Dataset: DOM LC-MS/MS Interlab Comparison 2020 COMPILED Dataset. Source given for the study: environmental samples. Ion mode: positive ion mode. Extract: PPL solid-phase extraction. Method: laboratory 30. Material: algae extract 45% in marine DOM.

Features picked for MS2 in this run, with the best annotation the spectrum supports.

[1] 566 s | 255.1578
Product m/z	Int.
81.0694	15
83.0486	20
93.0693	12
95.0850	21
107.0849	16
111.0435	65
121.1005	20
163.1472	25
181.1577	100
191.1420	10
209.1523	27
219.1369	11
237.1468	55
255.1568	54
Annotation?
Composition C14H23O4+; not identified further. Confidence 1.00.
Peak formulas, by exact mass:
255.1568 precursor
237.1468 C14H21O3+
219.1369 C14H19O2+
209.1523 C13H21O2+
191.1420 C13H19O+
181.1577 C12H21O+
163.1472 C12H19+
121.1005 C9H13+
111.0435 C6H7O2+
107.0849 C8H11+
95.0850 C7H11+
93.0693 C7H9+
83.0486 C5H7O+
81.0694 C6H9+

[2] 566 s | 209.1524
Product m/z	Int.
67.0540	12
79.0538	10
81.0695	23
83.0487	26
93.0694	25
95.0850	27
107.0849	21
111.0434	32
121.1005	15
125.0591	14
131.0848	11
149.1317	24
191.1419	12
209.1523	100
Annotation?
Composition C13H21O2+; not identified further. Confidence 1.00.
Peak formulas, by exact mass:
209.1523 precursor
191.1419 C13H19O+
149.1317 C11H17+
131.0848 C10H11+
125.0591 C7H9O2+
121.1005 C9H13+
111.0434 C6H7O2+
107.0849 C8H11+
95.0850 C7H11+
93.0694 C7H9+
83.0487 C5H7O+
81.0695 C6H9+
79.0538 C6H7+
67.0540 C5H7+

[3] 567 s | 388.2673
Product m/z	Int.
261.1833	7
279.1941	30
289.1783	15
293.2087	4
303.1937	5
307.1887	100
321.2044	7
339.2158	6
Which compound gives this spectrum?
C20H38NO6+; most likely C20H34O6 as [M+NH4]+. No structure assigned. Confidence 0.99.
Peak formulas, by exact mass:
321.2044 C19H29O4+
307.1887 C18H27O4+
303.1937 C19H27O3+
293.2087 C18H29O3+
289.1783 C18H25O3+
279.1941 C17H27O3+
261.1833 C17H25O2+

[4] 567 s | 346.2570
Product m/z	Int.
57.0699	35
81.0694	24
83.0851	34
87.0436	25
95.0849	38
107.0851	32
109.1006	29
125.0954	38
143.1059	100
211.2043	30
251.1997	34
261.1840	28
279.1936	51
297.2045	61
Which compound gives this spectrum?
Composition C18H36NO5+; not identified further. Confidence 1.00.
Peak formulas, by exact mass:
297.2045 C17H29O4+
279.1936 C17H27O3+
261.1840 C17H25O2+
251.1997 C16H27O2+
211.2043 C14H27O+
143.1059 C8H15O2+
125.0954 C8H13O+
109.1006 C8H13+
107.0851 C8H11+
95.0849 C7H11+
87.0436 C4H7O2+
83.0851 C6H11+
81.0694 C6H9+
57.0699 C4H9+

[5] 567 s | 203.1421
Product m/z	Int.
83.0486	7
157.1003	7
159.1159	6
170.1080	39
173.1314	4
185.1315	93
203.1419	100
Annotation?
Composition C14H19O+; not identified further. Confidence 1.00.
Peak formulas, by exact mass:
203.1419 precursor
185.1315 C14H17+
173.1314 C13H17+
170.1080 C13H14+•
159.1159 C12H15+
157.1003 C12H13+
83.0486 C5H7O+

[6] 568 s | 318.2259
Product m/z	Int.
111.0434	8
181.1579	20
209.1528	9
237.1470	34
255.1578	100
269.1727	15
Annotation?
C16H32NO5+; most likely C16H28O5 as [M+NH4]+. No structure assigned. Confidence 0.97.
Peak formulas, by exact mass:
269.1727 C15H25O4+
255.1578 C14H23O4+
237.1470 C14H21O3+
209.1528 C13H21O2+
181.1579 C12H21O+
111.0434 C6H7O2+

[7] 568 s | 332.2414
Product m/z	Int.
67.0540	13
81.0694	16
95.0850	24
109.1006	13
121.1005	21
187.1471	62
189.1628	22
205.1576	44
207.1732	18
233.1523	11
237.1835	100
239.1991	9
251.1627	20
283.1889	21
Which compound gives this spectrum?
Composition C17H34NO5+; not identified further. Confidence 1.00.
Peak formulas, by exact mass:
283.1889 C16H27O4+
251.1627 C15H23O3+
239.1991 C15H27O2+
237.1835 C15H25O2+
233.1523 C15H21O2+
207.1732 C14H23O+
205.1576 C14H21O+
189.1628 C14H21+
187.1471 C14H19+
121.1005 C9H13+
109.1006 C8H13+
95.0850 C7H11+
81.0694 C6H9+
67.0540 C5H7+

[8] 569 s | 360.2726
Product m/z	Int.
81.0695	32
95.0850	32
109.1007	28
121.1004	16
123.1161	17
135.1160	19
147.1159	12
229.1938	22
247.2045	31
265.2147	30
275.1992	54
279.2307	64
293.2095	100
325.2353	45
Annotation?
Composition C19H38NO5+; not identified further. Confidence 1.00.
Peak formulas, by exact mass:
325.2353 C19H33O4+
293.2095 C18H29O3+
279.2307 C18H31O2+
275.1992 C18H27O2+
265.2147 C17H29O2+
247.2045 C17H27O+
229.1938 C17H25+
147.1159 C11H15+
135.1160 C10H15+
123.1161 C9H15+
121.1004 C9H13+
109.1007 C8H13+
95.0850 C7H11+
81.0695 C6H9+

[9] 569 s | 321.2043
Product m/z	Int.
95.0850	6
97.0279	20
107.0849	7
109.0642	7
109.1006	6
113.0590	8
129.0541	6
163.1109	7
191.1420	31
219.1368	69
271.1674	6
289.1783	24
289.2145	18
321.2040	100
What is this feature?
Composition C19H29O4+; not identified further. May be an in-source fragment. Confidence 1.00.
Peak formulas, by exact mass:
321.2040 precursor
289.1783 C18H25O3+
271.1674 C18H23O2+
219.1368 C14H19O2+
191.1420 C13H19O+
163.1109 C11H15O+
129.0541 C6H9O3+
113.0590 C6H9O2+
109.1006 C8H13+
109.0642 C7H9O+
107.0849 C8H11+
97.0279 C5H5O2+
95.0850 C7H11+

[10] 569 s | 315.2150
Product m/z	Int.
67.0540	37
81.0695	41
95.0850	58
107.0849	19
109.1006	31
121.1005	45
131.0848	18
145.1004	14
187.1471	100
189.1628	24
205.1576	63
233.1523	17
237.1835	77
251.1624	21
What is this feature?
C17H31O5+; most likely C17H30O5 as [M+H]+. No structure assigned. Confidence 0.99.
Peak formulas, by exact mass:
251.1624 C15H23O3+
237.1835 C15H25O2+
233.1523 C15H21O2+
205.1576 C14H21O+
189.1628 C14H21+
187.1471 C14H19+
145.1004 C11H13+
131.0848 C10H11+
121.1005 C9H13+
109.1006 C8H13+
107.0849 C8H11+
95.0850 C7H11+
81.0695 C6H9+
67.0540 C5H7+

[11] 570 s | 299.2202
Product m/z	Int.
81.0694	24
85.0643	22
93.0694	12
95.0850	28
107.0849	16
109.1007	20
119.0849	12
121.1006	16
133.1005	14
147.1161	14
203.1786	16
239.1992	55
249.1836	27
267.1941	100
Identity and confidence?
Composition C17H31O4+; not identified further. Confidence 1.00.
Peak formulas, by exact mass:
267.1941 C16H27O3+
249.1836 C16H25O2+
239.1992 C15H27O2+
203.1786 C15H23+
147.1161 C11H15+
133.1005 C10H13+
121.1006 C9H13+
119.0849 C9H11+
109.1007 C8H13+
107.0849 C8H11+
95.0850 C7H11+
93.0694 C7H9+
85.0643 C5H9O+
81.0694 C6H9+

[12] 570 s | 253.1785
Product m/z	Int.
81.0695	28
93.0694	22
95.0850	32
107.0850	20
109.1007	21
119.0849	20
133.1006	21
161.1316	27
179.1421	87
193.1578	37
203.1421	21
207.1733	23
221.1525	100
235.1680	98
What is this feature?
Composition C15H25O3+; not identified further. Confidence 1.00.
Peak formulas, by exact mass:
235.1680 C15H23O2+
221.1525 C14H21O2+
207.1733 C14H23O+
203.1421 C14H19O+
193.1578 C13H21O+
179.1421 C12H19O+
161.1316 C12H17+
133.1006 C10H13+
119.0849 C9H11+
109.1007 C8H13+
107.0850 C8H11+
95.0850 C7H11+
93.0694 C7H9+
81.0695 C6H9+

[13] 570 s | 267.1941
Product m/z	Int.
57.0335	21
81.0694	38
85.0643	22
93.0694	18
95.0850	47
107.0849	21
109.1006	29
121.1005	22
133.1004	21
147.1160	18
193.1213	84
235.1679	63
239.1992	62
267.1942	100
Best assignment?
Composition C16H27O3+; not identified further. Confidence 1.00.
Peak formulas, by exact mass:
267.1942 precursor
239.1992 C15H27O2+
235.1679 C15H23O2+
193.1213 C12H17O2+
147.1160 C11H15+
133.1004 C10H13+
121.1005 C9H13+
109.1006 C8H13+
107.0849 C8H11+
95.0850 C7H11+
93.0694 C7H9+
85.0643 C5H9O+
81.0694 C6H9+
57.0335 C3H5O+

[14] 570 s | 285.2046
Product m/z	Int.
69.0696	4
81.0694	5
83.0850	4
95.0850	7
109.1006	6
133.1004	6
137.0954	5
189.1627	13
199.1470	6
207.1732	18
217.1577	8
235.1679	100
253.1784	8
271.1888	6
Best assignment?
C16H29O4+; most likely C16H28O4 as [M+H]+. No structure assigned. Confidence 0.88.
Peak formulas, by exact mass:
271.1888 C15H27O4+
253.1784 C15H25O3+
235.1679 C15H23O2+
217.1577 C15H21O+
207.1732 C14H23O+
199.1470 C15H19+
189.1627 C14H21+
137.0954 C9H13O+
133.1004 C10H13+
109.1006 C8H13+
95.0850 C7H11+
83.0850 C6H11+
81.0694 C6H9+
69.0696 C5H9+

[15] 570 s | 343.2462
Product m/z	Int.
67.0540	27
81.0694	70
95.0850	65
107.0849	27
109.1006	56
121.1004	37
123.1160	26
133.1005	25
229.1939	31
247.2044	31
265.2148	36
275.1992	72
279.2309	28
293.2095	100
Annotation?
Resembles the [M+CH3OH+H]+ spectrum of Nephromopsic acid (CCCCCCCCCCCCCC1OC(=O)C(C)C1C(=O)O, m/z 359.2792); the precursor differs by -CH4. That gives C18H30O4 ([M+CH3OH+H]+). The formula is firmer than the structure.
Peak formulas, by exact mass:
293.2095 C18H29O3+
279.2309 C18H31O2+
275.1992 C18H27O2+
265.2148 C17H29O2+
247.2044 C17H27O+
229.1939 C17H25+
133.1005 C10H13+
123.1160 C9H15+
121.1004 C9H13+
109.1006 C8H13+
107.0849 C8H11+
95.0850 C7H11+
81.0694 C6H9+
67.0540 C5H7+

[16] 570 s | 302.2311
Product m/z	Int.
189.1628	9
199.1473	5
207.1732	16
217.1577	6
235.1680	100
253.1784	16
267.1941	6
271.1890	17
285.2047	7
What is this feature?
Composition C16H32NO4+; not identified further. Confidence 1.00.
Peak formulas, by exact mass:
285.2047 C16H29O4+
271.1890 C15H27O4+
267.1941 C16H27O3+
253.1784 C15H25O3+
235.1680 C15H23O2+
217.1577 C15H21O+
207.1732 C14H23O+
199.1473 C15H19+
189.1628 C14H21+

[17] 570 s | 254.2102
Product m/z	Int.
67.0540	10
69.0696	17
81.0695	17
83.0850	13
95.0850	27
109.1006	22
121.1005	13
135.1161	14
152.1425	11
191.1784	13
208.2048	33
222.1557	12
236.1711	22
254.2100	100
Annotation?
Composition C15H28NO2+; not identified further. Confidence 1.00.
Peak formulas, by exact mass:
254.2100 precursor
208.2048 C14H26N+
191.1784 C14H23+
152.1425 C10H18N+
135.1161 C10H15+
121.1005 C9H13+
109.1006 C8H13+
95.0850 C7H11+
83.0850 C6H11+
81.0695 C6H9+
69.0696 C5H9+
67.0540 C5H7+

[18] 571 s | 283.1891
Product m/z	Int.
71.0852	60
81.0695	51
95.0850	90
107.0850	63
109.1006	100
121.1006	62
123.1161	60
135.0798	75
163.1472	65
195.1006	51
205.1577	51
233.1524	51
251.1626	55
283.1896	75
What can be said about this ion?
Composition C16H27O4+; not identified further. Confidence 1.00.
Peak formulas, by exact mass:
283.1896 precursor
251.1626 C15H23O3+
233.1524 C15H21O2+
205.1577 C14H21O+
195.1006 C11H15O3+
163.1472 C12H19+
135.0798 C9H11O+
123.1161 C9H15+
121.1006 C9H13+
109.1006 C8H13+
107.0850 C8H11+
95.0850 C7H11+
81.0695 C6H9+
71.0852 C5H11+

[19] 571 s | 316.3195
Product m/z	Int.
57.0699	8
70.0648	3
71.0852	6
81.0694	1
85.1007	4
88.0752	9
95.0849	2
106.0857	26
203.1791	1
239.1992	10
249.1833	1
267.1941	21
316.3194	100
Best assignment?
Composition C19H42NO2+; not identified further. Confidence 0.93.
Peak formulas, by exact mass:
316.3194 precursor
95.0849 C7H11+
85.1007 C6H13+
81.0694 C6H9+
71.0852 C5H11+
57.0699 C4H9+

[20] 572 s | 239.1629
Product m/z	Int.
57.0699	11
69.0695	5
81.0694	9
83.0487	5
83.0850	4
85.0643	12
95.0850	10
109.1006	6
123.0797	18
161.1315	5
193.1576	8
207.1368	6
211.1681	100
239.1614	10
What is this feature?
Composition C14H23O3+; not identified further. Confidence 0.99.
Peak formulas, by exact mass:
239.1614 precursor
211.1681 C13H23O2+
207.1368 C13H19O2+
193.1576 C13H21O+
161.1315 C12H17+
123.0797 C8H11O+
109.1006 C8H13+
95.0850 C7H11+
85.0643 C5H9O+
83.0850 C6H11+
83.0487 C5H7O+
81.0694 C6H9+
69.0695 C5H9+
57.0699 C4H9+

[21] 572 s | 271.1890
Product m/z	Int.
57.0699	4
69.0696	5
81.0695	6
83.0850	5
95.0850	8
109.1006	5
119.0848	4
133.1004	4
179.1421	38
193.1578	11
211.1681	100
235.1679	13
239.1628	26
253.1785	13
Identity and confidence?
Composition C15H27O4+; not identified further. Confidence 1.00. Co-elutes with 16, which gives this ion as a fragment: possibly formed in the source.
Peak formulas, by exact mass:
253.1785 C15H25O3+
239.1628 C14H23O3+
235.1679 C15H23O2+
211.1681 C13H23O2+
193.1578 C13H21O+
179.1421 C12H19O+
133.1004 C10H13+
119.0848 C9H11+
109.1006 C8H13+
95.0850 C7H11+
83.0850 C6H11+
81.0695 C6H9+
69.0696 C5H9+
57.0699 C4H9+

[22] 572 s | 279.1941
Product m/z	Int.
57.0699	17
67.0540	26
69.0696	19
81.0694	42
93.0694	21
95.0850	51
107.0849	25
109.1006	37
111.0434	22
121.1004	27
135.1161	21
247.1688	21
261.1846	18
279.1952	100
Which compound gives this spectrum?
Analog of FA 18:4; mass difference +1.9793, +O -CH2. That gives C17H26O3 ([M+H]+). The formula is firmer than the structure.
Peak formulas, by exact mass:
279.1952 precursor
135.1161 C10H15+
121.1004 C9H13+
111.0434 C6H7O2+
109.1006 C8H13+
107.0849 C8H11+
95.0850 C7H11+
93.0694 C7H9+
81.0694 C6H9+
69.0696 C5H9+
67.0540 C5H7+
57.0699 C4H9+

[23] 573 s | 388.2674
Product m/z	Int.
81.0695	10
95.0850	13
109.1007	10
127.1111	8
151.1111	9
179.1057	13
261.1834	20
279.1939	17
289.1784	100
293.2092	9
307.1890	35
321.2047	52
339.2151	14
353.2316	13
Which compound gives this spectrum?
C20H38NO6+; most likely C20H34O6 as [M+NH4]+. No structure assigned. Confidence 0.97.
Peak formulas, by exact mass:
339.2151 C19H31O5+
321.2047 C19H29O4+
307.1890 C18H27O4+
293.2092 C18H29O3+
289.1784 C18H25O3+
279.1939 C17H27O3+
261.1834 C17H25O2+
179.1057 C11H15O2+
151.1111 C10H15O+
127.1111 C8H15O+
109.1007 C8H13+
95.0850 C7H11+
81.0695 C6H9+

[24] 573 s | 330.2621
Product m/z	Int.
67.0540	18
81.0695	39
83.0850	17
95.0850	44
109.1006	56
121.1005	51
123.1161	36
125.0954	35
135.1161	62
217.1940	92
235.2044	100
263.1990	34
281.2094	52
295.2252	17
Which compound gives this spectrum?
C18H36NO4+; most likely C18H32O4 as [M+NH4]+. No structure assigned. Confidence 0.97.
Peak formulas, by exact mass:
295.2252 C18H31O3+
281.2094 C17H29O3+
263.1990 C17H27O2+
235.2044 C16H27O+
217.1940 C16H25+
135.1161 C10H15+
125.0954 C8H13O+
123.1161 C9H15+
121.1005 C9H13+
109.1006 C8H13+
95.0850 C7H11+
83.0850 C6H11+
81.0695 C6H9+
67.0540 C5H7+

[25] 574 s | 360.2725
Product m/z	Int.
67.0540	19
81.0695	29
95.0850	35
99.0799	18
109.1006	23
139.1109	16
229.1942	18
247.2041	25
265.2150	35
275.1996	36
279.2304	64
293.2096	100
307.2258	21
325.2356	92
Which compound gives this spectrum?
Composition C19H38NO5+; not identified further. Confidence 1.00.
Peak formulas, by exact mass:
325.2356 C19H33O4+
307.2258 C19H31O3+
293.2096 C18H29O3+
279.2304 C18H31O2+
275.1996 C18H27O2+
265.2150 C17H29O2+
247.2041 C17H27O+
229.1942 C17H25+
139.1109 C9H15O+
109.1006 C8H13+
99.0799 C6H11O+
95.0850 C7H11+
81.0695 C6H9+
67.0540 C5H7+

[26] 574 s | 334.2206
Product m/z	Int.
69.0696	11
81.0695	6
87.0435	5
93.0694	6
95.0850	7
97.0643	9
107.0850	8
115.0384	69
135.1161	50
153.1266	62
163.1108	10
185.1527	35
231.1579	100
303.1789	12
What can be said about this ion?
Composition C16H32NO6+; not identified further. Likely class: Fatty Acyls. Confidence 1.00.
Peak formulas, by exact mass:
303.1789 C15H27O6+
231.1579 C12H23O4+
185.1527 C11H21O2+
163.1108 C11H15O+
153.1266 C10H17O+
135.1161 C10H15+
115.0384 C5H7O3+
107.0850 C8H11+
97.0643 C6H9O+
95.0850 C7H11+
93.0694 C7H9+
87.0435 C4H7O2+
81.0695 C6H9+
69.0696 C5H9+

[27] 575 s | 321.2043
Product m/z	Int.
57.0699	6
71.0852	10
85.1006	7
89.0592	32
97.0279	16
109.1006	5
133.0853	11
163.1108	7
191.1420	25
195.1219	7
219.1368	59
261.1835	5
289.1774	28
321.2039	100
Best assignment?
Composition C19H29O4+; not identified further. May be an in-source fragment. Confidence 1.00.
Peak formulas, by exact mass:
321.2039 precursor
289.1774 C18H25O3+
261.1835 C17H25O2+
219.1368 C14H19O2+
191.1420 C13H19O+
163.1108 C11H15O+
109.1006 C8H13+
97.0279 C5H5O2+
85.1006 C6H13+
71.0852 C5H11+
57.0699 C4H9+

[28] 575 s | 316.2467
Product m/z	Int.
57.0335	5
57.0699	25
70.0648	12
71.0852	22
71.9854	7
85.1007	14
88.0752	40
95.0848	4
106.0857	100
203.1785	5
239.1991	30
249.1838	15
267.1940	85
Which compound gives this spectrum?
Composition C17H34NO4+; not identified further. Confidence 1.00.
Peak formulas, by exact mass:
267.1940 C16H27O3+
249.1838 C16H25O2+
239.1991 C15H27O2+
203.1785 C15H23+
95.0848 C7H11+
85.1007 C6H13+
71.0852 C5H11+
57.0699 C4H9+
57.0335 C3H5O+

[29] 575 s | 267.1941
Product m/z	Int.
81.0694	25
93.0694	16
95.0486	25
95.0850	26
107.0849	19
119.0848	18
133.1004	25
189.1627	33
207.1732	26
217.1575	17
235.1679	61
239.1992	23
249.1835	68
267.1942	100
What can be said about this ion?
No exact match. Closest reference: Methyl jasmonate, CCC=CCC1C(=O)CCC1CC(=O)OC ([M+H]+ 225.1485), shifted by +42.0470 (+C3H6). Formula C16H26O3, [M+H]+. The scaffold is a hypothesis. May be an in-source fragment of 28.
Peak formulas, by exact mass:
267.1942 precursor
249.1835 C16H25O2+
235.1679 C15H23O2+
217.1575 C15H21O+
207.1732 C14H23O+
189.1627 C14H21+
133.1004 C10H13+
119.0848 C9H11+
107.0849 C8H11+
95.0850 C7H11+
95.0486 C6H7O+
93.0694 C7H9+
81.0694 C6H9+

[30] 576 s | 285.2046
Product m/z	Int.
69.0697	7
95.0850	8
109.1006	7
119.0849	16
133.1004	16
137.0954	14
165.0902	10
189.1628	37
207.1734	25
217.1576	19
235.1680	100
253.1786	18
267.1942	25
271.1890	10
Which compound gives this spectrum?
C16H29O4+; most likely C16H28O4 as [M+H]+. No structure assigned. Confidence 0.87.
Peak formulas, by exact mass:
271.1890 C15H27O4+
267.1942 C16H27O3+
253.1786 C15H25O3+
235.1680 C15H23O2+
217.1576 C15H21O+
207.1734 C14H23O+
189.1628 C14H21+
137.0954 C9H13O+
133.1004 C10H13+
119.0849 C9H11+
109.1006 C8H13+
95.0850 C7H11+
69.0697 C5H9+

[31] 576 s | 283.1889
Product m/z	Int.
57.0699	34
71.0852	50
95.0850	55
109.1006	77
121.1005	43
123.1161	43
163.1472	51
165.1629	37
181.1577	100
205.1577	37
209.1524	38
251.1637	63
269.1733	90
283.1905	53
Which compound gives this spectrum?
Composition C16H27O4+; not identified further. Confidence 0.97.
Peak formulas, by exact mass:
283.1905 precursor
269.1733 C15H25O4+
251.1637 C15H23O3+
209.1524 C13H21O2+
205.1577 C14H21O+
181.1577 C12H21O+
165.1629 C12H21+
163.1472 C12H19+
123.1161 C9H15+
121.1005 C9H13+
109.1006 C8H13+
95.0850 C7H11+
71.0852 C5H11+
57.0699 C4H9+

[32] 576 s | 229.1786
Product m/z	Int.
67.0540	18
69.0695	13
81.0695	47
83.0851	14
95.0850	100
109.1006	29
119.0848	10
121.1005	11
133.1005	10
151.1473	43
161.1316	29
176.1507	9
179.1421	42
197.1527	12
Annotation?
C13H25O3+; most likely C13H24O3 as [M+H]+. No structure assigned. Confidence 0.95.
Peak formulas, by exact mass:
197.1527 C12H21O2+
179.1421 C12H19O+
161.1316 C12H17+
151.1473 C11H19+
133.1005 C10H13+
121.1005 C9H13+
119.0848 C9H11+
109.1006 C8H13+
95.0850 C7H11+
83.0851 C6H11+
81.0695 C6H9+
69.0695 C5H9+
67.0540 C5H7+

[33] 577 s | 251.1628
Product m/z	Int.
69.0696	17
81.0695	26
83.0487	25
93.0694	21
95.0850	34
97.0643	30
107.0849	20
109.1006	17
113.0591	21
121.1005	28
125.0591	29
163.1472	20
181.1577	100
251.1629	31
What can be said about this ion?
Composition C15H23O3+; not identified further. Confidence 1.00.
Peak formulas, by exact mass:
251.1629 precursor
181.1577 C12H21O+
163.1472 C12H19+
125.0591 C7H9O2+
121.1005 C9H13+
113.0591 C6H9O2+
109.1006 C8H13+
107.0849 C8H11+
97.0643 C6H9O+
95.0850 C7H11+
93.0694 C7H9+
83.0487 C5H7O+
81.0695 C6H9+
69.0696 C5H9+
